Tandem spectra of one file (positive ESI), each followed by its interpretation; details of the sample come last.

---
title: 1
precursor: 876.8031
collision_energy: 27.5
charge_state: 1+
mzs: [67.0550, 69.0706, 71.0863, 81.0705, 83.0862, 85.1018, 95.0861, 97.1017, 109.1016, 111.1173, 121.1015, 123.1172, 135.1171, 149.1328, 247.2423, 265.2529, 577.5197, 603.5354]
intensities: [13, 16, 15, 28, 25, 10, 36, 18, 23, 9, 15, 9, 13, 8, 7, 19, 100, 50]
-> triacylglycerol; TG 52:2; C55H102O6; [M+NH4]+. Sum composition; the individual chains are not resolved. RT 32.8 min.
Peak assignments: 67.0550 C5H7+ | 69.0706 C5H9+ | 71.0863 C5H11+ | 81.0705 C6H9+ | 83.0862 C6H11+ | 85.1018 C6H13+ | 95.0861 C7H11+ | 97.1017 C7H13+ | 109.1016 C8H13+ | 111.1173 C8H15+ | 123.1172 C9H15+ | 149.1328 C11H17+ | 247.2423 C18H31+ | 265.2529 C18H33O+ | 577.5197 C37H69O4+ | 603.5354 C39H71O4+

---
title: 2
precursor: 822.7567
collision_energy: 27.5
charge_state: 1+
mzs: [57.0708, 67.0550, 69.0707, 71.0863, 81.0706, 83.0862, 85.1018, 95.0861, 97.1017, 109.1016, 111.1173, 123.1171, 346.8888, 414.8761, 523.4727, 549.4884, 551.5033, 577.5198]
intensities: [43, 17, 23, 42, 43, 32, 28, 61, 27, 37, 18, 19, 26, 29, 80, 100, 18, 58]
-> [M+NH4]+ of TG 48:1, C51H96O6 (rule-based lipid annotation). RT 32.8 min.
Peak assignments: 57.0708 C4H9+ | 67.0550 C5H7+ | 69.0707 C5H9+ | 71.0863 C5H11+ | 81.0706 C6H9+ | 83.0862 C6H11+ | 85.1018 C6H13+ | 95.0861 C7H11+ | 97.1017 C7H13+ | 109.1016 C8H13+ | 111.1173 C8H15+ | 123.1171 C9H15+ | 523.4727 C33H63O4+ | 549.4884 C35H65O4+ | 577.5198 C37H69O4+

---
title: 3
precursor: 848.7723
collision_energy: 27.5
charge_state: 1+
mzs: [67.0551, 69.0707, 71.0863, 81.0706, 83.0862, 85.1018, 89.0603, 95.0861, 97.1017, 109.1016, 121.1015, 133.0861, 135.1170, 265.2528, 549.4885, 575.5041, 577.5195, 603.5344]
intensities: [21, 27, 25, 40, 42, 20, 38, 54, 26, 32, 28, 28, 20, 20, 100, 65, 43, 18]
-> Level 3: TG 50:2 | C53H98O6 | [M+NH4]+. RT 32.9 min.
Peak assignments: 67.0551 C5H7+ | 69.0707 C5H9+ | 71.0863 C5H11+ | 81.0706 C6H9+ | 83.0862 C6H11+ | 85.1018 C6H13+ | 95.0861 C7H11+ | 97.1017 C7H13+ | 109.1016 C8H13+ | 265.2528 C18H33O+ | 549.4885 C35H65O4+ | 575.5041 C37H67O4+ | 577.5195 C37H69O4+

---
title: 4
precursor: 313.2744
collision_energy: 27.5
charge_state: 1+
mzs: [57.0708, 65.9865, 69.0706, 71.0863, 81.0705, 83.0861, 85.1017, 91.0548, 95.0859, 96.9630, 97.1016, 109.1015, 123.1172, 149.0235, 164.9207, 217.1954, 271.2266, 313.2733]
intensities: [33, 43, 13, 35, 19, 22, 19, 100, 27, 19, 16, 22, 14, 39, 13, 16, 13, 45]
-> Ion formula C19H37O3+; adduct and structure open. May be an in-source fragment. Estimated probability 0.97. RT 32.9 min.
Peak assignments: 57.0708 C4H9+ | 69.0706 C5H9+ | 71.0863 C5H11+ | 81.0705 C6H9+ | 83.0861 C6H11+ | 85.1017 C6H13+ | 91.0548 C7H7+ | 95.0859 C7H11+ | 97.1016 C7H13+ | 109.1015 C8H13+ | 123.1172 C9H15+ | 217.1954 C16H25+ (loss of C3H12O3) | 313.2733 precursor

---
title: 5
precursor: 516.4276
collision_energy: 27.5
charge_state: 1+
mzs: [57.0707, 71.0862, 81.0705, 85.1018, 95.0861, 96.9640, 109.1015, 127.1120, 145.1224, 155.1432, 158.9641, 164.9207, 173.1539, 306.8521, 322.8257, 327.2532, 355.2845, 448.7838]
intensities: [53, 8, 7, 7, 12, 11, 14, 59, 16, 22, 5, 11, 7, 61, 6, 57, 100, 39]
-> Likely formula C29H54O6 ([M+NH4]+, ion C29H58NO6+). Likely class: Glycerolipids. Estimated probability 0.96. RT 32.9 min.
Peak assignments: 57.0707 C4H9+ | 71.0862 C5H11+ | 81.0705 C6H9+ | 85.1018 C6H13+ | 95.0861 C7H11+ | 109.1015 C8H13+ | 127.1120 C8H15O+ | 145.1224 C8H17O2+ | 155.1432 C10H19O+ | 173.1539 C10H21O2+ | 327.2532 C19H35O4+ | 355.2845 C21H39O4+

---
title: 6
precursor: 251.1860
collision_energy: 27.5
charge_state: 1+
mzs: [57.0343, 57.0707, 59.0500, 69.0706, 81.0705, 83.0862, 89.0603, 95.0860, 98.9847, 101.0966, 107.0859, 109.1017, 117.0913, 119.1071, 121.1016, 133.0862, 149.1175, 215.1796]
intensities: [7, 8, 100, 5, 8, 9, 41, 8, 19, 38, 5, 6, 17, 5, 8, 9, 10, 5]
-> Likely formula C12H26O5 ([M+H]+, ion C12H27O5+). Estimated probability 0.98. RT 32.9 min.
Peak assignments: 57.0343 C3H5O+ | 57.0707 C4H9+ | 59.0500 C3H7O+ | 69.0706 C5H9+ | 81.0705 C6H9+ | 83.0862 C6H11+ | 89.0603 C4H9O2+ | 95.0860 C7H11+ | 101.0966 C6H13O+ | 107.0859 C8H11+ | 109.1017 C8H13+ | 117.0913 C6H13O2+ | 119.1071 C6H15O2+ | 133.0862 C6H13O3+ | 149.1175 C7H17O3+

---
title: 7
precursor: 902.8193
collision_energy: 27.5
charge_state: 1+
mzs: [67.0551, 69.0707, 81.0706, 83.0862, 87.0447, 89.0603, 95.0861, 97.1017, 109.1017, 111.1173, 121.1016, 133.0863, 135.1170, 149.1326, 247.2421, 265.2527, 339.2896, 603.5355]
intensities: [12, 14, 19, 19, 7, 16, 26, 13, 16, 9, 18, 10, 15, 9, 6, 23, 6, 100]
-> [M+NH4]+ of TG 54:3, C57H104O6 (rule-based lipid annotation). RT 32.9 min.
Peak assignments: 67.0551 C5H7+ | 69.0707 C5H9+ | 81.0706 C6H9+ | 83.0862 C6H11+ | 87.0447 C4H7O2+ | 95.0861 C7H11+ | 97.1017 C7H13+ | 109.1017 C8H13+ | 111.1173 C8H15+ | 149.1326 C11H17+ | 247.2421 C18H31+ | 265.2527 C18H33O+ | 339.2896 C21H39O3+ | 603.5355 C39H71O4+

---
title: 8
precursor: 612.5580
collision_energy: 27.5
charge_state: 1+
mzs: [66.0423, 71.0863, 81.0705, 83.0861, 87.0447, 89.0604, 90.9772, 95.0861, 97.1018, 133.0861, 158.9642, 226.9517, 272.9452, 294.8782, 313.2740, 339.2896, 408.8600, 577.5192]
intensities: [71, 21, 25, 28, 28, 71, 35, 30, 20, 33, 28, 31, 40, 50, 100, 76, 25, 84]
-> diacylglycerol; DG 16:0_18:1; C37H70O5; [M+NH4]+. Double-bond positions are not determined. RT 32.9 min.
Peak assignments: 71.0863 C5H11+ | 81.0705 C6H9+ | 83.0861 C6H11+ | 87.0447 C4H7O2+ | 95.0861 C7H11+ | 97.1018 C7H13+ | 313.2740 C19H37O3+ | 339.2896 C21H39O3+

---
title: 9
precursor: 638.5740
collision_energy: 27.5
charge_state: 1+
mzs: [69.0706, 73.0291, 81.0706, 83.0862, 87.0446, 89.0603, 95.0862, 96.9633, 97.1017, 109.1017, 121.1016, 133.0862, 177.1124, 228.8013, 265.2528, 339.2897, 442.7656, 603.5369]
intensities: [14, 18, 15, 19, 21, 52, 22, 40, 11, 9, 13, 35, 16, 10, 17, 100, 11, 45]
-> Likely formula C39H72O5 ([M+NH4]+, ion C39H76NO5+). Likely class: Glycerolipids. Estimated probability 0.95. RT 33.0 min.
Peak assignments: 69.0706 C5H9+ | 73.0291 C3H5O2+ | 81.0706 C6H9+ | 83.0862 C6H11+ | 87.0446 C4H7O2+ | 95.0862 C7H11+ | 97.1017 C7H13+ | 109.1017 C8H13+ | 265.2528 C18H33O+ | 339.2897 C21H39O3+ | 603.5369 C39H71O4+ (loss of H2O + NH3)

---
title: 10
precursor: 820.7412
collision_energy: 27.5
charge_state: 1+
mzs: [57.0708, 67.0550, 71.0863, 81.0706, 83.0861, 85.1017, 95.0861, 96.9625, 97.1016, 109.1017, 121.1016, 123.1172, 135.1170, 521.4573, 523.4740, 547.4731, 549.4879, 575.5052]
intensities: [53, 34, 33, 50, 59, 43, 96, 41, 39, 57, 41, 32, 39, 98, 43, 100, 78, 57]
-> [M+NH4]+ of TG 48:2, C51H94O6 (rule-based lipid annotation). RT 33.0 min.
Peak assignments: 57.0708 C4H9+ | 67.0550 C5H7+ | 71.0863 C5H11+ | 81.0706 C6H9+ | 83.0861 C6H11+ | 85.1017 C6H13+ | 95.0861 C7H11+ | 97.1016 C7H13+ | 109.1017 C8H13+ | 123.1172 C9H15+ | 521.4573 C33H61O4+ | 523.4740 C33H63O4+ | 547.4731 C35H63O4+ | 575.5052 C37H67O4+

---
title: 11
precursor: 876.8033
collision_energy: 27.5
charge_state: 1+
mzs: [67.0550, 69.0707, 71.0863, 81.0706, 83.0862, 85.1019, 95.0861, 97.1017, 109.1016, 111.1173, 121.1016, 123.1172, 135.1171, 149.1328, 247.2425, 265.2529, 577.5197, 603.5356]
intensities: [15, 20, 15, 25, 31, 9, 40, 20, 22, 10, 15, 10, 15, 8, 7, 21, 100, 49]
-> Lipid: TG 52:2 (C55H102O6, [M+NH4]+). RT 33.0 min.
Peak assignments: 67.0550 C5H7+ | 69.0707 C5H9+ | 71.0863 C5H11+ | 81.0706 C6H9+ | 83.0862 C6H11+ | 85.1019 C6H13+ | 95.0861 C7H11+ | 97.1017 C7H13+ | 109.1016 C8H13+ | 111.1173 C8H15+ | 123.1172 C9H15+ | 149.1328 C11H17+ | 247.2425 C18H31+ | 265.2529 C18H33O+ | 577.5197 C37H69O4+ | 603.5356 C39H71O4+

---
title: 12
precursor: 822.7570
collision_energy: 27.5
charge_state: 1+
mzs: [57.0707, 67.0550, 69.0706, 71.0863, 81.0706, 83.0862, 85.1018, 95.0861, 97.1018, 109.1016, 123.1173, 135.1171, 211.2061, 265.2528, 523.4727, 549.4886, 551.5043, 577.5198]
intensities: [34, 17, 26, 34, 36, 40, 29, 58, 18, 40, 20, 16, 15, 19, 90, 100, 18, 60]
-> Lipid: TG 48:1 (C51H96O6, [M+NH4]+). RT 33.0 min.
Peak assignments: 57.0707 C4H9+ | 67.0550 C5H7+ | 69.0706 C5H9+ | 71.0863 C5H11+ | 81.0706 C6H9+ | 83.0862 C6H11+ | 85.1018 C6H13+ | 95.0861 C7H11+ | 97.1018 C7H13+ | 109.1016 C8H13+ | 123.1173 C9H15+ | 211.2061 C14H27O+ | 265.2528 C18H33O+ | 523.4727 C33H63O4+ | 549.4886 C35H65O4+ | 551.5043 C35H67O4+ | 577.5198 C37H69O4+

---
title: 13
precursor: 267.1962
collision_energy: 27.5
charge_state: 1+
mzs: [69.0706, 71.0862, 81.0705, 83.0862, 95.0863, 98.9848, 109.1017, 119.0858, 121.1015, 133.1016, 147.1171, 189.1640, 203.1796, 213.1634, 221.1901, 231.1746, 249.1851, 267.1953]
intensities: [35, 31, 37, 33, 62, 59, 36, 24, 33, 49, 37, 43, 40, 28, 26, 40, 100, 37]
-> Ion formula C16H27O3+; adduct and structure open. Estimated probability 0.96. RT 33.0 min.
Peak assignments: 69.0706 C5H9+ | 71.0862 C5H11+ | 81.0705 C6H9+ | 83.0862 C6H11+ | 95.0863 C7H11+ | 109.1017 C8H13+ | 119.0858 C9H11+ | 133.1016 C10H13+ | 147.1171 C11H15+ | 189.1640 C14H21+ (loss of C2H6O3) | 203.1796 C15H23+ (loss of CH2O2 + H2O) | 221.1901 C15H25O+ (loss of CH2O2) | 231.1746 C16H23O+ (loss of 2 H2O) | 249.1851 C16H25O2+ (loss of H2O) | 267.1953 precursor

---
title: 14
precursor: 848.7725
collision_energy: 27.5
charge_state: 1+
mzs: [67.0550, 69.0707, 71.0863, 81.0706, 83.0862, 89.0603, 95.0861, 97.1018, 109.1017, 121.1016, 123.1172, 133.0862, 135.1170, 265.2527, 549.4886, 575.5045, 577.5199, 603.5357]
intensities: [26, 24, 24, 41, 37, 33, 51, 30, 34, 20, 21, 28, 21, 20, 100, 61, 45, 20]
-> [M+NH4]+ of TG 50:2, C53H98O6 (rule-based lipid annotation). Only the total of carbons and double bonds is known. RT 33.1 min.
Peak assignments: 67.0550 C5H7+ | 69.0707 C5H9+ | 71.0863 C5H11+ | 81.0706 C6H9+ | 83.0862 C6H11+ | 95.0861 C7H11+ | 97.1018 C7H13+ | 109.1017 C8H13+ | 123.1172 C9H15+ | 265.2527 C18H33O+ | 549.4886 C35H65O4+ | 575.5045 C37H67O4+ | 577.5199 C37H69O4+ | 603.5357 C39H71O4+

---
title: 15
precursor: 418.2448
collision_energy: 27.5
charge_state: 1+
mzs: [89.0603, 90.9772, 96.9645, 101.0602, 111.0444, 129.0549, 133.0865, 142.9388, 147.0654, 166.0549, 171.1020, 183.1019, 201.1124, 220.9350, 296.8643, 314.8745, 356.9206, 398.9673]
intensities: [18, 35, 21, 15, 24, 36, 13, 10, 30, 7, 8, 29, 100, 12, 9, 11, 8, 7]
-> Ion formula C20H36NO8+; adduct and structure open. Estimated probability 0.99. RT 33.1 min.
Peak assignments: 89.0603 C4H9O2+ | 101.0602 C5H9O2+ | 111.0444 C6H7O2+ | 129.0549 C6H9O3+ | 133.0865 C6H13O3+ | 147.0654 C6H11O4+ | 171.1020 C9H15O3+ | 183.1019 C10H15O3+ | 201.1124 C10H17O4+

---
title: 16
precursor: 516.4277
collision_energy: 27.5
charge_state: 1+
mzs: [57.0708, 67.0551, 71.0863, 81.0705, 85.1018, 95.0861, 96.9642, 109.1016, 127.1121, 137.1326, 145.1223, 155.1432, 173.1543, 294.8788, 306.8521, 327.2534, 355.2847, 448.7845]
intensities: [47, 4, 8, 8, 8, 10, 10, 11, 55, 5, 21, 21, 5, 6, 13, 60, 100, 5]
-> Likely formula C29H54O6 ([M+NH4]+, ion C29H58NO6+). Likely class: Glycerolipids. Estimated probability 0.99. RT 33.1 min.
Peak assignments: 57.0708 C4H9+ | 67.0551 C5H7+ | 71.0863 C5H11+ | 81.0705 C6H9+ | 85.1018 C6H13+ | 95.0861 C7H11+ | 109.1016 C8H13+ | 127.1121 C8H15O+ | 137.1326 C10H17+ | 145.1223 C8H17O2+ | 155.1432 C10H19O+ | 173.1543 C10H21O2+ | 327.2534 C19H35O4+ | 355.2847 C21H39O4+

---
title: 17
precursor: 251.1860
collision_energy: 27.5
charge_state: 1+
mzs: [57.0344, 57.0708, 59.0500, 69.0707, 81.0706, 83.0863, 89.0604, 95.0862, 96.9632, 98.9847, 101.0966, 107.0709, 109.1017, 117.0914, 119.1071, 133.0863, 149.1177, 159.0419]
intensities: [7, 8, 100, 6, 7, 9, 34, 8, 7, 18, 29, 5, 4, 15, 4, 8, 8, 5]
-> Likely formula C12H26O5 ([M+H]+, ion C12H27O5+). Estimated probability 0.98. RT 33.1 min.
Peak assignments: 57.0344 C3H5O+ | 57.0708 C4H9+ | 59.0500 C3H7O+ | 69.0707 C5H9+ | 81.0706 C6H9+ | 83.0863 C6H11+ | 89.0604 C4H9O2+ | 95.0862 C7H11+ | 101.0966 C6H13O+ | 107.0709 C4H11O3+ | 117.0914 C6H13O2+ | 133.0863 C6H13O3+ | 149.1177 C7H17O3+

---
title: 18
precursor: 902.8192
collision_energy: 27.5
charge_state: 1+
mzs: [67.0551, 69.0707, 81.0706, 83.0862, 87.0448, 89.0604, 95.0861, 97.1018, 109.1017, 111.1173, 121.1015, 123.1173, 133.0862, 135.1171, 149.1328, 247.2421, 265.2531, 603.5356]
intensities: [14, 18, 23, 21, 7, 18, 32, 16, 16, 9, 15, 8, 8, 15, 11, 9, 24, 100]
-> triacylglycerol; TG 54:3; C57H104O6; [M+NH4]+. RT 33.1 min.
Peak assignments: 67.0551 C5H7+ | 69.0707 C5H9+ | 81.0706 C6H9+ | 83.0862 C6H11+ | 87.0448 C4H7O2+ | 95.0861 C7H11+ | 97.1018 C7H13+ | 109.1017 C8H13+ | 111.1173 C8H15+ | 123.1173 C9H15+ | 149.1328 C11H17+ | 247.2421 C18H31+ | 265.2531 C18H33O+ | 603.5356 C39H71O4+

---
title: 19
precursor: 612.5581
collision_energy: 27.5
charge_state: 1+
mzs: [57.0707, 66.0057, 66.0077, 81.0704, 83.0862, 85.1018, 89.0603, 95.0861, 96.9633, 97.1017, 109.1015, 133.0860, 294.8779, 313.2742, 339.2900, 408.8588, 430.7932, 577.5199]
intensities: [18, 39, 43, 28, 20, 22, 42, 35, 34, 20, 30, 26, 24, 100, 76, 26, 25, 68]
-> diacylglycerol; DG 16:0_18:1; C37H70O5; [M+NH4]+. RT 33.1 min.
Peak assignments: 57.0707 C4H9+ | 81.0704 C6H9+ | 83.0862 C6H11+ | 85.1018 C6H13+ | 95.0861 C7H11+ | 97.1017 C7H13+ | 109.1015 C8H13+ | 313.2742 C19H37O3+ | 339.2900 C21H39O3+ | 577.5199 C37H69O4+ (loss of H2O + NH3)

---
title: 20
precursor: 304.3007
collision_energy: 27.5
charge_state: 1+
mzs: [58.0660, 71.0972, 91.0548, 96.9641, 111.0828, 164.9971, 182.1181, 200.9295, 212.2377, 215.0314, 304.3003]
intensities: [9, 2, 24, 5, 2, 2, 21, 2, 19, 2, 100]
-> [M]+ of C21H38N: Benzododecinium, CCCCCCCCCCCC[N+](C)(C)Cc1ccccc1, or an isomer much like it. Estimated probability 0.97. RT 33.1 min.
Possible structures for C21H38N [M]+ (probability): Benzododecinium, CCCCCCCCCCCC[N+](C)(C)Cc1ccccc1 (0.97) | other (0.03)
Peak assignments: 58.0660 C3H8N+ | 91.0548 C7H7+ | 212.2377 C14H30N+ (loss of C7H8) | 304.3003 precursor

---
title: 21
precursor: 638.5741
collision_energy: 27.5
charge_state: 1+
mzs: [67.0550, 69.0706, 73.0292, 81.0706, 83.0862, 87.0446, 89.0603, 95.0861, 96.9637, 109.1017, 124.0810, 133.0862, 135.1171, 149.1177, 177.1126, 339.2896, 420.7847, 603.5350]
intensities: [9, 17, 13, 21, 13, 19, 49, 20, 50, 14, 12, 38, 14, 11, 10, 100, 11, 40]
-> DG 18:1_18:1, C39H72O5, [M+NH4]+; diacylglycerol by its class-specific fragments. RT 33.2 min.
Peak assignments: 67.0550 C5H7+ | 69.0706 C5H9+ | 73.0292 C3H5O2+ | 81.0706 C6H9+ | 83.0862 C6H11+ | 87.0446 C4H7O2+ | 95.0861 C7H11+ | 109.1017 C8H13+ | 149.1177 C7H17O3+ | 339.2896 C21H39O3+ | 603.5350 C39H71O4+ (loss of H2O + NH3)

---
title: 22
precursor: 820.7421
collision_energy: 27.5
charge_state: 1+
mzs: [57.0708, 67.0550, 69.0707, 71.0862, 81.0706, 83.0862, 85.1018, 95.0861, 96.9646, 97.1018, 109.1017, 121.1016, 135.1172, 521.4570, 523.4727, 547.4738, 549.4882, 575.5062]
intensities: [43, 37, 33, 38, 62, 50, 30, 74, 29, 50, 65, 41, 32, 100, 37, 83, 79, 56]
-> triacylglycerol; TG 48:2; C51H94O6; [M+NH4]+. RT 33.2 min.
Peak assignments: 57.0708 C4H9+ | 67.0550 C5H7+ | 69.0707 C5H9+ | 71.0862 C5H11+ | 81.0706 C6H9+ | 83.0862 C6H11+ | 85.1018 C6H13+ | 95.0861 C7H11+ | 97.1018 C7H13+ | 109.1017 C8H13+ | 521.4570 C33H61O4+ | 523.4727 C33H63O4+ | 547.4738 C35H63O4+ | 549.4882 C35H65O4+ | 575.5062 C37H67O4+

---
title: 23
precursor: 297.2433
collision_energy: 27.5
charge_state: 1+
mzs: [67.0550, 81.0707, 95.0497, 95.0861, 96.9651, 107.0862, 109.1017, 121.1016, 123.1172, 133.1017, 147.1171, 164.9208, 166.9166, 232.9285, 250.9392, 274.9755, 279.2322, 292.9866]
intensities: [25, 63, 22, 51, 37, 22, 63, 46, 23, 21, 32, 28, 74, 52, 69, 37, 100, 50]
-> Ion formula C18H33O3+; adduct and structure open. Estimated probability 0.96. RT 33.2 min.
Peak assignments: 67.0550 C5H7+ | 81.0707 C6H9+ | 95.0497 C6H7O+ | 95.0861 C7H11+ | 107.0862 C8H11+ | 109.1017 C8H13+ | 123.1172 C9H15+ | 133.1017 C10H13+ | 147.1171 C11H15+ | 279.2322 C18H31O2+ (loss of H2O)

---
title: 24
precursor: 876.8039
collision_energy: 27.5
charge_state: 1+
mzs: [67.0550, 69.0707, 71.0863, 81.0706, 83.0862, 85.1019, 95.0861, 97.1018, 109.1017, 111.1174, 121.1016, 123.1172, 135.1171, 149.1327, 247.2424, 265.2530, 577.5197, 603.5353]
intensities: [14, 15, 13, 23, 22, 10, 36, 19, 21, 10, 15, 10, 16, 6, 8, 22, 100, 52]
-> Lipid: TG 52:2 (C55H102O6, [M+NH4]+). RT 33.2 min.
Peak assignments: 67.0550 C5H7+ | 69.0707 C5H9+ | 71.0863 C5H11+ | 81.0706 C6H9+ | 83.0862 C6H11+ | 85.1019 C6H13+ | 95.0861 C7H11+ | 97.1018 C7H13+ | 109.1017 C8H13+ | 111.1174 C8H15+ | 123.1172 C9H15+ | 149.1327 C11H17+ | 247.2424 C18H31+ | 265.2530 C18H33O+ | 577.5197 C37H69O4+ | 603.5353 C39H71O4+

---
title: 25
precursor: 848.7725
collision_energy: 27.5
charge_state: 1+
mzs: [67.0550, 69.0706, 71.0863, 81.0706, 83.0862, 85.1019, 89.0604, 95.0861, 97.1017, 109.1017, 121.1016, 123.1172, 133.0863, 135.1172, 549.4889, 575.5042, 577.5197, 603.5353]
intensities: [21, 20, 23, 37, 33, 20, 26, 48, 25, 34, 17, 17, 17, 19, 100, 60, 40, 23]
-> Level 3: TG 50:2 | C53H98O6 | [M+NH4]+. RT 33.2 min.
Peak assignments: 67.0550 C5H7+ | 69.0706 C5H9+ | 71.0863 C5H11+ | 81.0706 C6H9+ | 83.0862 C6H11+ | 85.1019 C6H13+ | 95.0861 C7H11+ | 97.1017 C7H13+ | 109.1017 C8H13+ | 123.1172 C9H15+ | 549.4889 C35H65O4+ | 575.5042 C37H67O4+ | 577.5197 C37H69O4+ | 603.5353 C39H71O4+

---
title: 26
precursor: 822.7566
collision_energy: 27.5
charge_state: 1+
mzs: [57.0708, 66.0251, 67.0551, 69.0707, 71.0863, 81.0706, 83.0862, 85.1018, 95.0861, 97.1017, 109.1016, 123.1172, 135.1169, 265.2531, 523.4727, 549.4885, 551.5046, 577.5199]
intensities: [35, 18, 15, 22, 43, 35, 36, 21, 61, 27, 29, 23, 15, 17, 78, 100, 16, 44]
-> Level 3: TG 48:1 | C51H96O6 | [M+NH4]+. Only the total of carbons and double bonds is known. RT 33.2 min.
Peak assignments: 57.0708 C4H9+ | 67.0551 C5H7+ | 69.0707 C5H9+ | 71.0863 C5H11+ | 81.0706 C6H9+ | 83.0862 C6H11+ | 85.1018 C6H13+ | 95.0861 C7H11+ | 97.1017 C7H13+ | 109.1016 C8H13+ | 123.1172 C9H15+ | 265.2531 C18H33O+ | 523.4727 C33H63O4+ | 549.4885 C35H65O4+ | 551.5046 C35H67O4+ | 577.5199 C37H69O4+

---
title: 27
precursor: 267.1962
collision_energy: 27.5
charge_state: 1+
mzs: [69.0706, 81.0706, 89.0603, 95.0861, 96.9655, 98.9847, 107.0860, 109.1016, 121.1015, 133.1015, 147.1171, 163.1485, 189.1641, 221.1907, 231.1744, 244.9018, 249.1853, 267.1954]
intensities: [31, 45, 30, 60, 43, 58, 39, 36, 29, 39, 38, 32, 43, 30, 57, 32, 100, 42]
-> Ion formula C16H27O3+; adduct and structure open. Estimated probability 0.96. RT 33.2 min.
Peak assignments: 69.0706 C5H9+ | 81.0706 C6H9+ | 95.0861 C7H11+ | 107.0860 C8H11+ | 109.1016 C8H13+ | 133.1015 C10H13+ | 147.1171 C11H15+ | 163.1485 C12H19+ | 189.1641 C14H21+ (loss of C2H6O3) | 221.1907 C15H25O+ (loss of CH2O2) | 231.1744 C16H23O+ (loss of 2 H2O) | 249.1853 C16H25O2+ (loss of H2O) | 267.1954 precursor

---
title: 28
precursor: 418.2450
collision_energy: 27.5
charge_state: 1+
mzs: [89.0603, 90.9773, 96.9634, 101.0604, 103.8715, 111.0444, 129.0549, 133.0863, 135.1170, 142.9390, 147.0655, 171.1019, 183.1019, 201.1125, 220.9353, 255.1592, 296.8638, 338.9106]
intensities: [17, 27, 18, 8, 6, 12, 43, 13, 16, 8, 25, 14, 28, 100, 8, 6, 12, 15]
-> Ion formula C20H36NO8+; adduct and structure open. Estimated probability 0.99. RT 33.2 min.
Peak assignments: 89.0603 C4H9O2+ | 101.0604 C5H9O2+ | 111.0444 C6H7O2+ | 129.0549 C6H9O3+ | 133.0863 C6H13O3+ | 147.0655 C6H11O4+ | 171.1019 C9H15O3+ | 183.1019 C10H15O3+ | 201.1125 C10H17O4+ | 255.1592 C14H23O4+

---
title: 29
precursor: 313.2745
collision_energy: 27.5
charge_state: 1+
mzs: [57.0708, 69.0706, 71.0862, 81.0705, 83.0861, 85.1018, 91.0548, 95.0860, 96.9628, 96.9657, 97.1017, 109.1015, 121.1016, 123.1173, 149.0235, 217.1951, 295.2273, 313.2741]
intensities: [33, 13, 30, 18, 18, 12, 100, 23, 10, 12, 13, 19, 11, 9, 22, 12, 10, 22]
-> Ion formula C19H37O3+; adduct and structure open. May be an in-source fragment. Estimated probability 1.00. RT 33.3 min.
Peak assignments: 57.0708 C4H9+ | 69.0706 C5H9+ | 71.0862 C5H11+ | 81.0705 C6H9+ | 83.0861 C6H11+ | 85.1018 C6H13+ | 91.0548 C7H7+ | 95.0860 C7H11+ | 97.1017 C7H13+ | 109.1015 C8H13+ | 123.1173 C9H15+ | 217.1951 C16H25+ (loss of C3H12O3) | 313.2741 precursor

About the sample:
Sample origin: Homo sapiens
Acquired on: Thermo Q Exactive Orbitrap
Clinical group: healthy
Extract: hexane phase (neutral lipids)
Material: adipose tissue
Sample: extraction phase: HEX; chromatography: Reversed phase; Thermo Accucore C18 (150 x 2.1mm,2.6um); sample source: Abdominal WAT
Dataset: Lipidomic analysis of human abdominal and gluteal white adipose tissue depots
